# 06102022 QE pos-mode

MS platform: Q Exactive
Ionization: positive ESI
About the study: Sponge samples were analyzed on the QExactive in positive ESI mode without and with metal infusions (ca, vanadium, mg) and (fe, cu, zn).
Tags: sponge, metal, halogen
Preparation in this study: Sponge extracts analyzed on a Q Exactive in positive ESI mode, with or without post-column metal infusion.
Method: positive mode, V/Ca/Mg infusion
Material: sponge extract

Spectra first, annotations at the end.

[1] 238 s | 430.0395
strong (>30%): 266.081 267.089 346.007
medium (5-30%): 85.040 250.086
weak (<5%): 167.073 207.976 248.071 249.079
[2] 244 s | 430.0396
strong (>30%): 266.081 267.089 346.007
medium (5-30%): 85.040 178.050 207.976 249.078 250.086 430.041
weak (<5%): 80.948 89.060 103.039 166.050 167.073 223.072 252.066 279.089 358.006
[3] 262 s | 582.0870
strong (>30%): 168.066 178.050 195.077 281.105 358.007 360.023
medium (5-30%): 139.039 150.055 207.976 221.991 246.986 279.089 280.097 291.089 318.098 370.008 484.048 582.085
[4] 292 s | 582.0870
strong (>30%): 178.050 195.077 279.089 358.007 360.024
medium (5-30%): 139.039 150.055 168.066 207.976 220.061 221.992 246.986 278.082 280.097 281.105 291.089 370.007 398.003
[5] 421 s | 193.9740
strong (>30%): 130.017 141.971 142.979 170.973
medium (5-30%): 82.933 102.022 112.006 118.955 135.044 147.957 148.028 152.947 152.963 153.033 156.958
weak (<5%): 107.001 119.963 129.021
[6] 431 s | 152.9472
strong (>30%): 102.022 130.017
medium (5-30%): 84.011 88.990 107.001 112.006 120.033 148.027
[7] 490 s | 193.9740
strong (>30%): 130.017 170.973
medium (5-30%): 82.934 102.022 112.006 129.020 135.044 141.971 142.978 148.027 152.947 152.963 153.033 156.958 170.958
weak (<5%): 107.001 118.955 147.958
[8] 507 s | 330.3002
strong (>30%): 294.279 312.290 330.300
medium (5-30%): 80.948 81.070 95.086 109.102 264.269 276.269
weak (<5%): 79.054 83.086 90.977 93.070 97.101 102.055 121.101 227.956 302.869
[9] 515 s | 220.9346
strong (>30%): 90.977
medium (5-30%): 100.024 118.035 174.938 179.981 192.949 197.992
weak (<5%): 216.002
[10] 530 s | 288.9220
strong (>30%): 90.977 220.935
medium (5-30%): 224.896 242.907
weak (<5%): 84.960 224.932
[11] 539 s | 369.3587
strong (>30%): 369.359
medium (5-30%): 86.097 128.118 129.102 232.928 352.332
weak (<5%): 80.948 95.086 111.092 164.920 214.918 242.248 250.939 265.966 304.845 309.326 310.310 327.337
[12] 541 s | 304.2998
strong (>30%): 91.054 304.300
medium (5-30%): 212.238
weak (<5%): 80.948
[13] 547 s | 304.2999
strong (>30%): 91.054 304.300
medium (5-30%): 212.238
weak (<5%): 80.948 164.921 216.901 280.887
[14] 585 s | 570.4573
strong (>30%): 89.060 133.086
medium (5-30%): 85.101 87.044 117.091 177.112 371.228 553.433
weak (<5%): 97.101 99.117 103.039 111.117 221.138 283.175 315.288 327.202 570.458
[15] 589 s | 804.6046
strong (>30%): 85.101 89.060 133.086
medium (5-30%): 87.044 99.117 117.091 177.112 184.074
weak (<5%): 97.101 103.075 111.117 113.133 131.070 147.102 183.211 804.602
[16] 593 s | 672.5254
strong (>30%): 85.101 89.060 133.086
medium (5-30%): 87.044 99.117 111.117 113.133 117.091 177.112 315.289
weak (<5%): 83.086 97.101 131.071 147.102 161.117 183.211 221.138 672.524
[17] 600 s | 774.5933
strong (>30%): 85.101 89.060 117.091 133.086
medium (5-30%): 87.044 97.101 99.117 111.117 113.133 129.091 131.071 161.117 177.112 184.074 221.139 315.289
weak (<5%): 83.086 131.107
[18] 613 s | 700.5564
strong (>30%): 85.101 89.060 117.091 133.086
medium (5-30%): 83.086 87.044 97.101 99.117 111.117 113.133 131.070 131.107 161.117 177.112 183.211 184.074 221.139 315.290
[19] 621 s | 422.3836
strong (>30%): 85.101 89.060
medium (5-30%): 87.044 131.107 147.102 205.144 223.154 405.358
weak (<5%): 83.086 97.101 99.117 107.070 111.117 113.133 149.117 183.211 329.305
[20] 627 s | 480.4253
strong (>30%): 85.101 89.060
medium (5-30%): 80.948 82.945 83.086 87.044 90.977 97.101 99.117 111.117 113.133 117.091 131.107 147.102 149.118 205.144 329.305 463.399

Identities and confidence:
1 (430.0395): C19H17BrN3O4+; most likely C19H16BrN3O4 as [M+H]+. No structure assigned.
Peak assignments: 85.040 = C3H5N2O+; 248.071 = C16H10NO2+; 250.086 = C16H12NO2+; 266.081 = C16H12NO3+; 267.089 = C16H13NO3+•; 346.007 = C16H13BrNO3+
2 (430.0396): C19H17BrN3O4+; most likely C19H16BrN3O4 as [M+H]+. No structure assigned. Confidence 0.96.
Peak assignments: 85.040 = C3H5N2O+; 103.039 = C4H7O3+; 166.050 = C8H8NO3+; 178.050 = C9H8NO3+; 207.976 = C9H7BrN+; 250.086 = C16H12NO2+; 266.081 = C16H12NO3+; 267.089 = C16H13NO3+•; 346.007 = C16H13BrNO3+; 430.041 = C19H17BrN3O4+ (precursor)
3 (582.0870): C27H25BrN3O7+; most likely C27H24BrN3O7 as [M+H]+. No structure assigned.
Peak assignments: 139.039 = C7H7O3+; 150.055 = C8H8NO2+; 168.066 = C8H10NO3+; 178.050 = C9H8NO3+; 195.077 = C9H11N2O3+; 207.976 = C9H7BrN+; 221.991 = C10H9BrN+; 246.986 = C11H8BrN2+; 279.089 = C17H13NO3+•; 280.097 = C17H14NO3+; 281.105 = C17H15NO3+•; 291.089 = C18H13NO3+•; 318.098 = C16H16NO6+; 358.007 = C17H13BrNO3+; 360.023 = C17H15BrNO3+; 370.008 = C18H13BrNO3+; 582.085 = C27H25BrN3O7+ (precursor)
4 (582.0870): C27H25BrN3O7+; most likely C27H24BrN3O7 as [M+H]+. No structure assigned. Confidence 0.90.
Peak assignments: 139.039 = C7H7O3+; 150.055 = C8H8NO2+; 168.066 = C8H10NO3+; 178.050 = C9H8NO3+; 195.077 = C9H11N2O3+; 207.976 = C9H7BrN+; 220.061 = C11H10NO4+; 221.992 = C10H9BrN+; 278.082 = C17H12NO3+; 279.089 = C17H13NO3+•; 280.097 = C17H14NO3+; 281.105 = C17H15NO3+•; 291.089 = C18H13NO3+•; 358.007 = C17H13BrNO3+; 360.024 = C17H15BrNO3+; 370.007 = C18H13BrNO3+; 398.003 = C19H13BrNO4+
5 (193.9740): Not annotated.
6 (152.9472): Not annotated.
7 (193.9740): Unassigned.
8 (330.3002): C19H40NO3+; most likely C19H39NO3 as [M+H]+. No structure assigned. Confidence 0.83.
Peak assignments: 79.054 = C6H7+; 81.070 = C6H9+; 83.086 = C6H11+; 93.070 = C7H9+; 95.086 = C7H11+; 97.101 = C7H13+; 102.055 = C4H8NO2+; 109.102 = C8H13+; 121.101 = C9H13+; 264.269 = C18H34N+; 276.269 = C19H34N+; 294.279 = C19H36NO+; 312.290 = C19H38NO2+; 330.300 = C19H40NO3+ (precursor)
9 (220.9346): Unassigned.
10 (288.9220): No annotation.
11 (369.3587): C21H45N4O+; most likely C21H44N4O as [M+H]+. No structure assigned. Confidence 0.96.
Possible structures for C21H44N4O [M+H]+ (probability): CCCCCCCCCCCCCCC(=O)NCCCCCN=C(N)N (in silico) 0.20; other 0.80
Peak assignments: 86.097 = C5H12N+; 111.092 = C6H11N2+; 128.118 = C6H14N3+; 129.102 = C6H13N2O+; 309.326 = C20H41N2+; 310.310 = C20H40NO+; 327.337 = C20H43N2O+; 352.332 = C21H42N3O+; 369.359 = C21H45N4O+ (precursor)
12 (304.2998): Benzododecinium, CCCCCCCCCCCC[N+](C)(C)Cc1ccccc1 or a close isomer (C21H38N, [M]+). Class: Benzene and substituted derivatives. Confidence 0.97.
Possible structures for C21H38N [M]+ (probability): Benzododecinium, CCCCCCCCCCCC[N+](C)(C)Cc1ccccc1 0.97; other 0.03
Peak assignments: 91.054 = C7H7+; 212.238 = C14H30N+; 304.300 = C21H38N+ (precursor)
13 (304.2999): Benzododecinium, CCCCCCCCCCCC[N+](C)(C)Cc1ccccc1 or a close isomer (C21H38N, [M]+). Class: Benzene and substituted derivatives.
Possible structures for C21H38N [M]+ (probability): Benzododecinium, CCCCCCCCCCCC[N+](C)(C)Cc1ccccc1 0.96; other 0.04
Peak assignments: 91.054 = C7H7+; 212.238 = C14H30N+; 304.300 = C21H38N+ (precursor)
14 (570.4573): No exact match. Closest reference: Polidocanol, CCCCCCCCCCCCOCCOCCOCCOCCOCCOCCOCCOCCOCCO ([M+NH4]+ 600.4681), shifted by -30.0106 (-CH2O). (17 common, 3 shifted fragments) Formula C29H60O9, [M+NH4]+. The link is tentative.
Peak assignments: 85.101 = C6H13+; 87.044 = C4H7O2+; 89.060 = C4H9O2+; 97.101 = C7H13+; 99.117 = C7H15+; 111.117 = C8H15+; 117.091 = C6H13O2+; 133.086 = C6H13O3+; 177.112 = C8H17O4+; 221.138 = C10H21O5+; 283.175 = C12H27O7+; 327.202 = C14H31O8+; 371.228 = C16H35O9+; 553.433 = C29H61O9+; 570.458 = C29H64NO9+ (precursor)
15 (804.6046): C40H86NO14+; most likely C40H82O14 as [M+NH4]+. No structure assigned. Class: Organooxygen compounds.
Possible structures for C40H82O14 [M+NH4]+ (probability): CCCCCCCCCCCCCCOCCOCCOCCOCCOCCOCCOCCOCCOCCOCCOCCOCCOCCO 0.49; other 0.51
Peak assignments: 85.101 = C6H13+; 87.044 = C4H7O2+; 89.060 = C4H9O2+; 99.117 = C7H15+; 111.117 = C8H15+; 117.091 = C6H13O2+; 133.086 = C6H13O3+; 177.112 = C8H17O4+; 804.602 = C40H86NO14+ (precursor)
16 (672.5254): C34H74NO11+; most likely C34H70O11 as [M+NH4]+. No structure assigned. Class: Organooxygen compounds.
Peak assignments: 85.101 = C6H13+; 87.044 = C4H7O2+; 89.060 = C4H9O2+; 97.101 = C7H13+; 99.117 = C7H15+; 111.117 = C8H15+; 113.133 = C8H17+; 117.091 = C6H13O2+; 131.071 = C6H11O3+; 133.086 = C6H13O3+; 147.102 = C7H15O3+; 161.117 = C8H17O3+; 177.112 = C8H17O4+; 221.138 = C10H21O5+; 315.289 = C19H39O3+; 672.524 = C34H74NO11+ (precursor)
17 (774.5933): C39H84NO13+; most likely C39H80O13 as [M+NH4]+. No structure assigned. Class: Organooxygen compounds.
Possible structures for C39H80O13 [M+NH4]+ (probability): CCCCCCCCCCCCCCCOCCOCCOCCOCCOCCOCCOCCOCCOCCOCCOCCOCCO 0.49; other 0.51
Peak assignments: 83.086 = C6H11+; 85.101 = C6H13+; 87.044 = C4H7O2+; 89.060 = C4H9O2+; 97.101 = C7H13+; 99.117 = C7H15+; 111.117 = C8H15+; 113.133 = C8H17+; 117.091 = C6H13O2+; 129.091 = C7H13O2+; 131.071 = C6H11O3+; 133.086 = C6H13O3+; 161.117 = C8H17O3+; 177.112 = C8H17O4+; 184.074 = C9H12O4+•; 221.139 = C10H21O5+; 315.289 = C19H39O3+
18 (700.5564): C36H78NO11+; most likely C36H74O11 as [M+NH4]+. No structure assigned. Class: Organooxygen compounds. Confidence 0.93.
Possible structures for C36H74O11 [M+NH4]+ (probability): CCCCCCCCCCCCCCCCOCCOCCOCCOCCOCCOCCOCCOCCOCCOCCO 0.50; other 0.50
Peak assignments: 83.086 = C6H11+; 85.101 = C6H13+; 87.044 = C4H7O2+; 89.060 = C4H9O2+; 97.101 = C7H13+; 99.117 = C7H15+; 111.117 = C8H15+; 113.133 = C8H17+; 117.091 = C6H13O2+; 131.070 = C6H11O3+; 131.107 = C7H15O2+; 133.086 = C6H13O3+; 161.117 = C8H17O3+; 177.112 = C8H17O4+; 183.211 = C13H27+; 184.074 = C9H12O4+•; 221.139 = C10H21O5+; 315.290 = C19H39O3+
19 (422.3836): C23H52NO5+; most likely C23H48O5 as [M+NH4]+. No structure assigned. Class: Organooxygen compounds. Confidence 0.98.
Possible structures for C23H48O5 [M+NH4]+ (probability): CCCCCCCCCCCCCOCC(C)OCC(C)OCCOCCO 0.19; other 0.81
Peak assignments: 85.101 = C6H13+; 87.044 = C4H7O2+; 99.117 = C7H15+; 107.070 = C4H11O3+; 111.117 = C8H15+; 131.107 = C7H15O2+; 147.102 = C7H15O3+; 149.117 = C7H17O3+; 205.144 = C10H21O4+; 223.154 = C10H23O5+; 329.305 = C20H41O3+; 405.358 = C23H49O5+
20 (480.4253): C26H58NO6+; most likely C26H54O6 as [M+NH4]+. No structure assigned. Class: Organooxygen compounds.
Possible structures for C26H54O6 [M+NH4]+ (probability): CCCCCCCCCCCCCOCC(C)OCC(C)OCC(C)OCCOCCO 0.44; other 0.56
Peak assignments: 83.086 = C6H11+; 85.101 = C6H13+; 87.044 = C4H7O2+; 97.101 = C7H13+; 99.117 = C7H15+; 111.117 = C8H15+; 113.133 = C8H17+; 117.091 = C6H13O2+; 131.107 = C7H15O2+; 147.102 = C7H15O3+; 149.118 = C7H17O3+; 205.144 = C10H21O4+; 463.399 = C26H55O6+
